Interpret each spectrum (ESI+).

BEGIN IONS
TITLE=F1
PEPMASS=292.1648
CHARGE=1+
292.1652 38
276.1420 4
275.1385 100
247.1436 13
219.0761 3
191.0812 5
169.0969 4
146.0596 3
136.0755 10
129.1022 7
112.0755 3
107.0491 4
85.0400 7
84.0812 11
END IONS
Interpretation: C15H22N3O3+; most likely C15H21N3O3 as [M+H]+. No structure assigned. (p = 0.72). Retention 5.0 min.
Peak formulas, by exact mass: 292.1652 C15H22N3O3+ precursor | 275.1385 C15H19N2O3+ | 247.1436 C14H19N2O2+ | 191.0812 C10H11N2O2+ | 169.0969 C8H13N2O2+ | 136.0755 C8H10NO+ | 129.1022 C6H13N2O+ | 85.0400 C3H5N2O+ | 84.0812 C5H10N+

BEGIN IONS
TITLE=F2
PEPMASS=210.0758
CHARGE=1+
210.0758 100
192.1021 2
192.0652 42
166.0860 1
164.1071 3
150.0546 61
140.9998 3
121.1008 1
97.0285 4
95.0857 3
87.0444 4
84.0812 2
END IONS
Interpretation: C10H12NO4+; most likely C10H11NO4 as [M+H]+. No structure assigned. (p = 0.95). Retention 5.0 min.
Peak formulas, by exact mass: 210.0758 C10H12NO4+ precursor | 192.0652 C10H10NO3+ | 150.0546 C8H8NO2+ | 97.0285 C5H5O2+ | 95.0857 C7H11+ | 87.0444 C4H7O2+

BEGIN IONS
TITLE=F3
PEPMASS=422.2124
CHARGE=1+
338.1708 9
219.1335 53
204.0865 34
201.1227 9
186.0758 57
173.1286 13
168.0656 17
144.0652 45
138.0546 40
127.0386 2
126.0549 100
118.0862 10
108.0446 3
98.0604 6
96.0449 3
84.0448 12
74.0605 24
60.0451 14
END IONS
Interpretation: C17H32N3O9+; most likely C17H31N3O9 as [M+H]+. No structure assigned. (p = 0.92). Retention 5.0 min.
Structure candidates for C17H31N3O9 [M+H]+, most likely first: CC(=O)NC1C(OC(C)C(N)C(=O)NC(C(=O)O)C(C)C)OC(CO)C(O)C1O (in silico), p=0.17 | none of these, p=0.83
Peak formulas, by exact mass: 338.1708 C16H24N3O5+ | 219.1335 C9H19N2O4+ | 204.0865 C8H14NO5+ | 201.1227 C9H17N2O3+ | 186.0758 C8H12NO4+ | 173.1286 C8H17N2O2+ | 168.0656 C8H10NO3+ | 144.0652 C6H10NO3+ | 138.0546 C7H8NO2+ | 126.0549 C6H8NO2+ | 118.0862 C5H12NO2+ | 98.0604 C5H8NO+ | 84.0448 C4H6NO+ | 74.0605 C3H8NO+ | 60.0451 C2H6NO+

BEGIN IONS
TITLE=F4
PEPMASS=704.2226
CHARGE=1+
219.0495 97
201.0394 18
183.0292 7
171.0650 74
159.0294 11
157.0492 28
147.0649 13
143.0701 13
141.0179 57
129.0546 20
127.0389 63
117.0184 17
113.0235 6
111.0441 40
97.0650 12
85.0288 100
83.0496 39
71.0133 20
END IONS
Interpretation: C26H42NO21+; most likely C26H38O21 as [M+NH4]+. No structure assigned. (p = 0.97). Retention 5.0 min.
Peak formulas, by exact mass: 219.0495 C8H11O7+ | 201.0394 C8H9O6+ | 183.0292 C8H7O5+ | 171.0650 C8H11O4+ | 159.0294 C6H7O5+ | 157.0492 C7H9O4+ | 147.0649 C6H11O4+ | 143.0701 C7H11O3+ | 141.0179 C6H5O4+ | 129.0546 C6H9O3+ | 127.0389 C6H7O3+ | 117.0184 C4H5O4+ | 113.0235 C5H5O3+ | 111.0441 C6H7O2+ | 97.0650 C6H9O+ | 85.0288 C4H5O2+ | 83.0496 C5H7O+ | 71.0133 C3H3O2+

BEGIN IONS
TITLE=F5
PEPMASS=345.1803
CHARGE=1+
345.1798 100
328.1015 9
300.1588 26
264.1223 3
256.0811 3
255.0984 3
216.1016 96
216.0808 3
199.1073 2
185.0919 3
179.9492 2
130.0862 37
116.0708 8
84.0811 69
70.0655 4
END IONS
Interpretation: Ion formula C19H25N2O4+; adduct and structure open. (p = 0.97). Retention 5.0 min.
Peak formulas, by exact mass: 345.1798 C19H25N2O4+ precursor | 300.1588 C18H22NO3+ | 216.1016 C13H14NO2+ | 130.0862 C6H12NO2+ | 116.0708 C5H10NO2+ | 84.0811 C5H10N+ | 70.0655 C4H8N+

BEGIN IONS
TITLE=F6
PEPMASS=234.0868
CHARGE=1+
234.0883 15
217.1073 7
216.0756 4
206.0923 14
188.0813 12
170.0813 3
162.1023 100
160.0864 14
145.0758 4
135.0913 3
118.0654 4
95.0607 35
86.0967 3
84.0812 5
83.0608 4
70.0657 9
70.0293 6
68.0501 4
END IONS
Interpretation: C11H12N3O3+; most likely C11H11N3O3 as [M+H]+. No structure assigned. (p = 0.78). Retention 5.0 min.
Structure candidates for C11H11N3O3 [M+H]+, most likely first: O=Cc1cccn1C(Cc1cnc[nH]1)C(=O)O (in silico), p=0.19 | none of these, p=0.81
Peak formulas, by exact mass: 234.0883 C11H12N3O3+ precursor | 206.0923 C10H12N3O2+ | 188.0813 C10H10N3O+ | 162.1023 C9H12N3+ | 160.0864 C9H10N3+ | 95.0607 C5H7N2+ | 83.0608 C4H7N2+ | 70.0657 C4H8N+ | 70.0293 C3H4NO+ | 68.0501 C4H6N+

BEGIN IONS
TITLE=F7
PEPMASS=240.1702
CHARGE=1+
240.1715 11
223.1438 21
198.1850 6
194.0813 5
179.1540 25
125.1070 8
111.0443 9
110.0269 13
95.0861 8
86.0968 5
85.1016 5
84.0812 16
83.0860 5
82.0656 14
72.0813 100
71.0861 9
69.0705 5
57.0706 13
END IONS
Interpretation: Ion formula C12H22N3O2+; adduct and structure open. (p = 0.96). Retention 5.1 min.
Peak formulas, by exact mass: 240.1715 C12H22N3O2+ precursor | 223.1438 C12H19N2O2+ | 179.1540 C11H19N2+ | 125.1070 C7H13N2+ | 111.0443 C6H7O2+ | 95.0861 C7H11+ | 86.0968 C5H12N+ | 85.1016 C6H13+ | 84.0812 C5H10N+ | 83.0860 C6H11+ | 82.0656 C5H8N+ | 72.0813 C4H10N+ | 71.0861 C5H11+ | 69.0705 C5H9+ | 57.0706 C4H9+

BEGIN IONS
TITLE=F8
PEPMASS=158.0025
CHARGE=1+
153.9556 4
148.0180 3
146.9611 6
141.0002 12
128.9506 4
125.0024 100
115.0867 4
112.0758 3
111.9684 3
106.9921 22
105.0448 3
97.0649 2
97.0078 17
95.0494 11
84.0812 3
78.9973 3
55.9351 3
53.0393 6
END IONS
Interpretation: Not annotated. Retention 5.1 min.

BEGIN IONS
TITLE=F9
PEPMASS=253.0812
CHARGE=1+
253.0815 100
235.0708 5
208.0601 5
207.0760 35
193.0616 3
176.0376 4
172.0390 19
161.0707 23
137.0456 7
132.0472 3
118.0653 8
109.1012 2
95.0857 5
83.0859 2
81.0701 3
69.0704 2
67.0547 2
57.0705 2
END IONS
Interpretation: Best formula C11H12N2O5 as [M+H]+; not identified further. Retention 5.1 min.
Peak formulas, by exact mass: 253.0815 C11H13N2O5+ precursor | 235.0708 C11H11N2O4+ | 208.0601 C10H10NO4+ | 207.0760 C10H11N2O3+ | 193.0616 C9H9N2O3+ | 172.0390 C10H6NO2+ | 161.0707 C9H9N2O+ | 118.0653 C8H8N+ | 109.1012 C8H13+ | 95.0857 C7H11+ | 81.0701 C6H9+ | 69.0704 C5H9+ | 67.0547 C5H7+ | 57.0705 C4H9+

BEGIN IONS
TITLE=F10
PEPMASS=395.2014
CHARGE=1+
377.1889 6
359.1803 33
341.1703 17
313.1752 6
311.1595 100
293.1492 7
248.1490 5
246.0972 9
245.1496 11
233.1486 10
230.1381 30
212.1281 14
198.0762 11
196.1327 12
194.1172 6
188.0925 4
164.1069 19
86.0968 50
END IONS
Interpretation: Formula C16H30N2O9 ([M+H]+), rings plus double bonds: 3. No structure assigned. Retention 5.1 min.
Peak formulas, by exact mass: 359.1803 C16H27N2O7+ | 341.1703 C16H25N2O6+ | 313.1752 C15H25N2O5+ | 311.1595 C15H23N2O5+ | 293.1492 C15H21N2O4+ | 248.1490 C11H22NO5+ | 246.0972 C10H16NO6+ | 245.1496 C11H21N2O4+ | 233.1486 C10H21N2O4+ | 230.1381 C11H20NO4+ | 212.1281 C11H18NO3+ | 198.0762 C9H12NO4+ | 196.1327 C11H18NO2+ | 194.1172 C11H16NO2+ | 188.0925 C8H14NO4+ | 164.1069 C10H14NO+ | 86.0968 C5H12N+

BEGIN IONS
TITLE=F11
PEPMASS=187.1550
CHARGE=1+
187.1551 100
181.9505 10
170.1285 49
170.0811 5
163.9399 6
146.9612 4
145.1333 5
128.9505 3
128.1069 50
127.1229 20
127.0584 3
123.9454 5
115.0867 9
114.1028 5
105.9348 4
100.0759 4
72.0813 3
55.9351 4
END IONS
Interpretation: [M+H]+, C8H18N4O, C(N)(N)=NCCCCNC(=O)CC, C3:0 Agmatine [level 2] Regioisomers cannot be ruled out by MS2. Retention 5.1 min.
Peak formulas, by exact mass: 187.1551 C8H19N4O+ precursor | 170.1285 C8H16N3O+ | 145.1333 C7H17N2O+ | 128.1069 C7H14NO+ from *CCCCNC(=O)CC | 127.1229 C7H15N2+ | 115.0867 C5H11N2O+ | 114.1028 C5H12N3+ from *CCCCN=C(N)N | 72.0813 C4H10N+

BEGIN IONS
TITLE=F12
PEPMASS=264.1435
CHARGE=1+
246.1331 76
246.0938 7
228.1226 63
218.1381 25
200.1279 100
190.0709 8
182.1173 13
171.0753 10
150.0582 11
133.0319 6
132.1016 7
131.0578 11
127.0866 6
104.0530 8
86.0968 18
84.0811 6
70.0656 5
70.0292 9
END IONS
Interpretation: C11H22NO6+; most likely C11H21NO6 as [M+H]+. No structure assigned. (p = 0.95). Retention 5.1 min.
Structure candidates for C11H21NO6 [M+H]+, most likely first: CC(C)CC(NCC(=O)C(O)C(O)CO)C(=O)O, p=0.19 | CC(C)CC(NCC1(O)OCC(O)C1O)C(=O)O (in silico), p=0.06 | none of these, p=0.75
Peak formulas, by exact mass: 246.1331 C11H20NO5+ | 228.1226 C11H18NO4+ | 218.1381 C10H20NO4+ | 200.1279 C10H18NO3+ | 190.0709 C7H12NO5+ | 182.1173 C10H16NO2+ | 132.1016 C6H14NO2+ | 86.0968 C5H12N+ | 84.0811 C5H10N+ | 70.0656 C4H8N+ | 70.0292 C3H4NO+

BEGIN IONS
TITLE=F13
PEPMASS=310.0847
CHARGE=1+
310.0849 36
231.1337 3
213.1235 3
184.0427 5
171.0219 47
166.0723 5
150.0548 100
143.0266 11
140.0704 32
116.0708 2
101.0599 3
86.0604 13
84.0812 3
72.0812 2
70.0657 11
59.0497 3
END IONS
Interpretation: C13H16N3O4S+; most likely C13H15N3O4S as [M+H]+. No structure assigned. (p = 0.94). Retention 5.1 min.
Peak formulas, by exact mass: 310.0849 C13H16N3O4S+ precursor | 184.0427 C8H10NO2S+ | 171.0219 C6H7N2O2S+ | 150.0548 C8H8NO2+ | 143.0266 C5H7N2OS+ | 140.0704 C7H10NO2+ | 86.0604 C4H8NO+ | 70.0657 C4H8N+

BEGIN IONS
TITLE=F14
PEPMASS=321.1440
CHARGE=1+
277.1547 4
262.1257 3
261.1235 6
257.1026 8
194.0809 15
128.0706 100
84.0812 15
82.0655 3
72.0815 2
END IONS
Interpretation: C16H21N2O5+; most likely C16H20N2O5 as [M+H]+. No structure assigned. Likely class: Carboxylic acids and derivatives. (p = 0.91). Retention 5.2 min.
Structure candidates for C16H20N2O5 [M+H]+, most likely first: O=C(CN1CCCC1C(=O)O)NC(Cc1ccccc1)C(=O)O (in silico), p=0.19 | none of these, p=0.81
Peak formulas, by exact mass: 261.1235 C14H17N2O3+ | 194.0809 C10H12NO3+ | 128.0706 C6H10NO2+ | 84.0812 C5H10N+

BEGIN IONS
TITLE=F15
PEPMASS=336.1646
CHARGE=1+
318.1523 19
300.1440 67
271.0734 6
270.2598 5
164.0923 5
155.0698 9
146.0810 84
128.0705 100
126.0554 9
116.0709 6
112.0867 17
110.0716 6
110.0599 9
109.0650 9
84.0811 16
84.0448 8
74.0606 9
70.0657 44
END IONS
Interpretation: C14H26NO8+; most likely C14H25NO8 as [M+H]+. No structure assigned. (p = 0.94). Retention 5.2 min.
Structure candidates for C14H25NO8 [M+H]+, most likely first: Acarviosin, COC1OC(C)C(NC2C=C(CO)C(O)C(O)C2O)C(O)C1O, p=0.13 | CC1OC(C(=O)O)C(OC2OC(C)C(O)C(O)C2N)C(O)C1C, p=0.04 | none of these, p=0.83
Peak formulas, by exact mass: 300.1440 C14H22NO6+ | 164.0923 C6H14NO4+ | 155.0698 C8H11O3+ | 146.0810 C6H12NO3+ | 128.0705 C6H10NO2+ | 126.0554 C6H8NO2+ | 116.0709 C5H10NO2+ | 110.0599 C6H8NO+ | 109.0650 C7H9O+ | 84.0811 C5H10N+ | 84.0448 C4H6NO+ | 74.0606 C3H8NO+ | 70.0657 C4H8N+

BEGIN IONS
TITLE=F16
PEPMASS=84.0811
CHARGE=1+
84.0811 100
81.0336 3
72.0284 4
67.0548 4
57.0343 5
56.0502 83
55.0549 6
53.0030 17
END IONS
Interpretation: Unassigned. Retention 5.2 min.

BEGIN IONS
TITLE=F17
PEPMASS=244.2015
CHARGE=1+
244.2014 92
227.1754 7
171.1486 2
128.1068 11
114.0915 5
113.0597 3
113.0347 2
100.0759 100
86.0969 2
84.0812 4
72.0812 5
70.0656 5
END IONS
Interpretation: C12H26N3O2+; most likely C12H25N3O2 as [M+H]+. No structure assigned. (p = 0.97). Retention 5.2 min.
Structure candidates for C12H25N3O2 [M+H]+, most likely first: CCC(=O)NCCCCNCCCNC(C)=O (in silico), p=0.17 | CCC(=O)NCCCNCCCCNC(C)=O (in silico), p=0.04 | none of these, p=0.79
Peak formulas, by exact mass: 244.2014 C12H26N3O2+ precursor | 227.1754 C12H23N2O2+ | 128.1068 C7H14NO+ | 114.0915 C6H12NO+ | 100.0759 C5H10NO+ | 72.0812 C4H10N+ | 70.0656 C4H8N+

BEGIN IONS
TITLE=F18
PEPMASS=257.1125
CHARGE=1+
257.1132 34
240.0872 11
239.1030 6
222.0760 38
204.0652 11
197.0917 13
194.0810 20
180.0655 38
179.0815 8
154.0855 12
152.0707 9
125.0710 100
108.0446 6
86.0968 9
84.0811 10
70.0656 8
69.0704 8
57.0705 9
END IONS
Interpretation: C11H17N2O5+; most likely C11H16N2O5 as [M+H]+. No structure assigned. (p = 0.82). Retention 5.2 min.
Structure candidates for C11H16N2O5 [M+H]+, most likely first: 1-(beta-Ribofuranosyl)-1,4-dihydronicotinamide, NC(=O)C1=CN(C2OC(CO)C(O)C2O)C=CC1, p=0.46 | NC(=O)C1(C2OC(CO)C(O)C2O)C=CC=CN1, p=0.06 | NC(=O)C1=CN(C2(O)COC(CO)C2O)C=CC1, p=0.04 | none of these, p=0.44
Peak formulas, by exact mass: 257.1132 C11H17N2O5+ precursor | 240.0872 C11H14NO5+ | 239.1030 C11H15N2O4+ | 222.0760 C11H12NO4+ | 204.0652 C11H10NO3+ | 197.0917 C9H13N2O3+ | 194.0810 C10H12NO3+ | 180.0655 C9H10NO3+ | 179.0815 C9H11N2O2+ | 154.0855 C8H12NO2+ | 152.0707 C8H10NO2+ | 125.0710 C6H9N2O+ | 108.0446 C6H6NO+ | 86.0968 C5H12N+ | 84.0811 C5H10N+ | 70.0656 C4H8N+ | 69.0704 C5H9+ | 57.0705 C4H9+

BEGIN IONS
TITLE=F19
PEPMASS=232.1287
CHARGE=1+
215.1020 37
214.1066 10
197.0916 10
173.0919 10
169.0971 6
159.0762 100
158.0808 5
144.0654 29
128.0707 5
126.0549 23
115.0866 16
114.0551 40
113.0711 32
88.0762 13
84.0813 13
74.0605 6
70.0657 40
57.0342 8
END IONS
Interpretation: C9H18N3O4+; most likely C9H17N3O4 as [M+H]+. No structure assigned. (p = 0.91). Retention 5.2 min.
Structure candidates for C9H17N3O4 [M+H]+, most likely first: 5-(carbamoylamino)-2-(propanoylamino)pentanoic acid, CCC(=O)NC(CCCNC(N)=O)C(=O)O (in silico), p=0.20 | none of these, p=0.80
Peak formulas, by exact mass: 215.1020 C9H15N2O4+ | 197.0916 C9H13N2O3+ | 173.0919 C7H13N2O3+ | 169.0971 C8H13N2O2+ | 159.0762 C6H11N2O3+ | 158.0808 C7H12NO3+ | 144.0654 C6H10NO3+ | 128.0707 C6H10NO2+ | 126.0549 C6H8NO2+ | 115.0866 C5H11N2O+ | 114.0551 C5H8NO2+ | 113.0711 C5H9N2O+ | 88.0762 C4H10NO+ | 84.0813 C5H10N+ | 74.0605 C3H8NO+ | 70.0657 C4H8N+ | 57.0342 C3H5O+

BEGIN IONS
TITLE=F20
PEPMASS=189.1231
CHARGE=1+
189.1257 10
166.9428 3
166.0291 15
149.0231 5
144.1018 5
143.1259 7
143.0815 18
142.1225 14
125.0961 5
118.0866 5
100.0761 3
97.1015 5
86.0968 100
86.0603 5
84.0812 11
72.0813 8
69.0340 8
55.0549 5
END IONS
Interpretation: C8H17N2O3+; most likely C8H16N2O3 as [M+H]+. No structure assigned. (p = 0.92). Retention 5.2 min.
Peak formulas, by exact mass: 144.1018 C7H14NO2+ | 143.0815 C6H11N2O2+ | 118.0866 C5H12NO2+ | 97.1015 C7H13+ | 86.0968 C5H12N+ | 86.0603 C4H8NO+ | 84.0812 C5H10N+ | 72.0813 C4H10N+ | 69.0340 C4H5O+ | 55.0549 C4H7+

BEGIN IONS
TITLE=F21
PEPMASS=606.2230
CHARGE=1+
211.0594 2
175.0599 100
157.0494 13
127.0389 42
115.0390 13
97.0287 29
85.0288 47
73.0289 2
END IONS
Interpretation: C22H40NO18+; most likely C22H36O18 as [M+NH4]+. No structure assigned. (p = 0.97). Retention 5.2 min.
Peak formulas, by exact mass: 175.0599 C7H11O5+ | 157.0494 C7H9O4+ | 127.0389 C6H7O3+ | 115.0390 C5H7O3+ | 97.0287 C5H5O2+ | 85.0288 C4H5O2+

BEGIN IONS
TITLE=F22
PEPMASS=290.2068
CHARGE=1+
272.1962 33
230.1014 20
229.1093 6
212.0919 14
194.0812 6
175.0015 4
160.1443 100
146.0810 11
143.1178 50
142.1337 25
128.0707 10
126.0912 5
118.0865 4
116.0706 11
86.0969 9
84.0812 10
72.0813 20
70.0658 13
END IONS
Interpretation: C13H28N3O4+; most likely C13H27N3O4 as [M+H]+. No structure assigned. (p = 0.99). Retention 5.3 min.
Structure candidates for C13H27N3O4 [M+H]+, most likely first: CC(C)(CO)C(O)C(=O)NCCC(=O)NCCCCN (in silico), p=0.17 | none of these, p=0.83
Peak formulas, by exact mass: 272.1962 C13H26N3O3+ | 160.1443 C7H18N3O+ | 146.0810 C6H12NO3+ | 143.1178 C7H15N2O+ | 142.1337 C7H16N3+ | 128.0707 C6H10NO2+ | 126.0912 C7H12NO+ | 118.0865 C5H12NO2+ | 116.0706 C5H10NO2+ | 86.0969 C5H12N+ | 84.0812 C5H10N+ | 72.0813 C4H10N+ | 70.0658 C4H8N+

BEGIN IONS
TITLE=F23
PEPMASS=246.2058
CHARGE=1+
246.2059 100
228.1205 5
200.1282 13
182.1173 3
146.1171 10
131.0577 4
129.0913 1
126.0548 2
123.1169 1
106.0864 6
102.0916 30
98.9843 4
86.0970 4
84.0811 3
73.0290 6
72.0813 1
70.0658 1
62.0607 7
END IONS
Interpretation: Ion formula C13H28NO3+; adduct and structure open. (p = 0.99). Retention 5.3 min.
Structure candidates for C13H27NO3 [M+H]+, most likely first: CC1(C)CC(O)CC(C)(C)N1CCOCCO (in silico), p=0.13 | CC(C)(O)CON1C(C)(C)CC(O)CC1(C)C, p=0.04 | none of these, p=0.83
Peak formulas, by exact mass: 246.2059 C13H28NO3+ precursor | 146.1171 C7H16NO2+ | 123.1169 C9H15+ | 106.0864 C4H12NO2+ | 102.0916 C5H12NO+ | 86.0970 C5H12N+ | 84.0811 C5H10N+ | 73.0290 C3H5O2+ | 72.0813 C4H10N+ | 70.0658 C4H8N+ | 62.0607 C2H8NO+

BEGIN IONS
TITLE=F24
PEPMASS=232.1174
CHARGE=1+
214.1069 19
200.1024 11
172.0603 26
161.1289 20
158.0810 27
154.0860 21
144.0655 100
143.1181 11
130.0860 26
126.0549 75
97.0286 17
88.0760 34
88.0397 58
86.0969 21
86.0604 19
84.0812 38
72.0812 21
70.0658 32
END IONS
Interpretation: C10H18NO5+; most likely C10H17NO5 as [M+H]+. No structure assigned. (p = 0.88). Retention 5.3 min.
Structure candidates for C10H17NO5 [M+H]+, most likely first: aminoadipic-acid-C4:0, CCCC(=O)NC(CCCC(=O)O)C(=O)O, p=0.46 | none of these, p=0.54
Peak formulas, by exact mass: 214.1069 C10H16NO4+ | 172.0603 C7H10NO4+ | 158.0810 C7H12NO3+ | 154.0860 C8H12NO2+ | 144.0655 C6H10NO3+ | 130.0860 C6H12NO2+ | 126.0549 C6H8NO2+ | 97.0286 C5H5O2+ | 88.0760 C4H10NO+ | 88.0397 C3H6NO2+ | 86.0969 C5H12N+ | 86.0604 C4H8NO+ | 84.0812 C5H10N+ | 72.0812 C4H10N+ | 70.0658 C4H8N+

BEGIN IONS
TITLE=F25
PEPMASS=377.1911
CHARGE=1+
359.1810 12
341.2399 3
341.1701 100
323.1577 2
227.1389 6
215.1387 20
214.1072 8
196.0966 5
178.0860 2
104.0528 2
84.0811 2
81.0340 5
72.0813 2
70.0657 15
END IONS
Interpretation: Ion formula probably C16H29N2O8+. (p = 0.85). Retention 5.3 min.
Peak formulas, by exact mass: 359.1810 C16H27N2O7+ | 341.1701 C16H25N2O6+ | 227.1389 C11H19N2O3+ | 215.1387 C10H19N2O3+ | 214.1072 C10H16NO4+ | 196.0966 C10H14NO3+ | 81.0340 C5H5O+ | 70.0657 C4H8N+

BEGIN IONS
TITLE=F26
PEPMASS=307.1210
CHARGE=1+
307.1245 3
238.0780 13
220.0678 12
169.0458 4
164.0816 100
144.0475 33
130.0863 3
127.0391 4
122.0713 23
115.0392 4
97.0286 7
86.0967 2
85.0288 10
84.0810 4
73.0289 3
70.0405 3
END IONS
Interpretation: C14H19N4O2S+; most likely C14H19N4O2S as [M]+. No structure assigned. (p = 0.94). Retention 5.3 min.
Structure candidates for C14H19N4O2S [M]+, most likely first: CC(=O)Nc1nc(C)ncc1C[n+]1csc(CCO)c1C (in silico), p=0.20 | CC(=O)OCCc1sc[n+](Cc2cnc(C)nc2N)c1C, p=0.09 | CC(=O)Nc1ccc(C[n+]2csc(CCO)c2C)c(N)n1, p=0.03 | none of these, p=0.68
Peak formulas, by exact mass: 307.1245 C14H19N4O2S+ precursor | 238.0780 C11H14N2O2S+• | 164.0816 C8H10N3O+ | 144.0475 C6H10NOS+ | 122.0713 C6H8N3+ | 97.0286 C5H5O2+ | 85.0288 C4H5O2+

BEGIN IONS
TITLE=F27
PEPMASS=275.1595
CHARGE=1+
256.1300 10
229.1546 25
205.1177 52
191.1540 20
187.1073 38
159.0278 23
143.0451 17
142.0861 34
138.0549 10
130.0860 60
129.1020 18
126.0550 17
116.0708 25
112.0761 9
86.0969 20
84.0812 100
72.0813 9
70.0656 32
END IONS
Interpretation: C12H23N2O5+; most likely C12H22N2O5 as [M+H]+. No structure assigned. (p = 0.91). Retention 5.3 min.
Structure candidates for C12H22N2O5 [M+H]+, most likely first: CCCC(=O)NC(CCCCNCC(=O)O)C(=O)O (in silico), p=0.10 | 2-amino-6-[butanoyl(carboxymethyl)amino]hexanoic acid, CCCC(=O)N(CCCCC(N)C(=O)O)CC(=O)O, p=0.05 | none of these, p=0.85
Peak formulas, by exact mass: 229.1546 C11H21N2O3+ | 205.1177 C8H17N2O4+ | 187.1073 C8H15N2O3+ | 159.0278 C6H7O5+ | 143.0451 C5H7N2O3+ | 142.0861 C7H12NO2+ | 138.0549 C7H8NO2+ | 130.0860 C6H12NO2+ | 129.1020 C6H13N2O+ | 126.0550 C6H8NO2+ | 116.0708 C5H10NO2+ | 112.0761 C6H10NO+ | 86.0969 C5H12N+ | 84.0812 C5H10N+ | 72.0813 C4H10N+ | 70.0656 C4H8N+

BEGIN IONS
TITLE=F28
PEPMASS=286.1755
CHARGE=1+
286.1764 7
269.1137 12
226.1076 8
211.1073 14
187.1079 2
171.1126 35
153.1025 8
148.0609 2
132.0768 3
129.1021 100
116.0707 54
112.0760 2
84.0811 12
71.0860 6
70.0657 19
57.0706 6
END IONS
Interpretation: C13H24N3O4+; most likely C13H23N3O4 as [M+H]+. No structure assigned. (p = 0.94). Retention 5.3 min.
Structure candidates for C13H23N3O4 [M+H]+, most likely first: NCCCCCC(=O)NCC(=O)N1CCCC1C(=O)O, p=0.17 | CC(=O)NC(CCCCN)C(=O)N1CCCC1C(=O)O (in silico), p=0.07 | none of these, p=0.76
Peak formulas, by exact mass: 286.1764 C13H24N3O4+ precursor | 226.1076 C11H16NO4+ | 211.1073 C10H15N2O3+ | 171.1126 C8H15N2O2+ | 153.1025 C8H13N2O+ | 129.1021 C6H13N2O+ | 116.0707 C5H10NO2+ | 84.0811 C5H10N+ | 71.0860 C5H11+ | 70.0657 C4H8N+ | 57.0706 C4H9+

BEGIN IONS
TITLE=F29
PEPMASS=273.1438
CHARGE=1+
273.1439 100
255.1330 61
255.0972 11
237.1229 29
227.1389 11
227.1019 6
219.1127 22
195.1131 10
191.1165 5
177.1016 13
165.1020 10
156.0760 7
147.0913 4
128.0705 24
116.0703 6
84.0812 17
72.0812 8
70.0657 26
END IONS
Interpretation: C12H21N2O5+; most likely C12H20N2O5 as [M+H]+. No structure assigned. (p = 0.95). Retention 5.3 min.
Peak formulas, by exact mass: 273.1439 C12H21N2O5+ precursor | 255.1330 C12H19N2O4+ | 237.1229 C12H17N2O3+ | 227.1389 C11H19N2O3+ | 227.1019 C10H15N2O4+ | 219.1127 C12H15N2O2+ | 195.1131 C10H15N2O2+ | 177.1016 C10H13N2O+ | 165.1020 C9H13N2O+ | 147.0913 C9H11N2+ | 128.0705 C6H10NO2+ | 116.0703 C5H10NO2+ | 84.0812 C5H10N+ | 72.0812 C4H10N+ | 70.0657 C4H8N+

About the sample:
Source: Mus musculus
Treatment: high-fat diet
Project: The effect of Hyperoside in High-fat Fed mus on Metabolism
MassIVE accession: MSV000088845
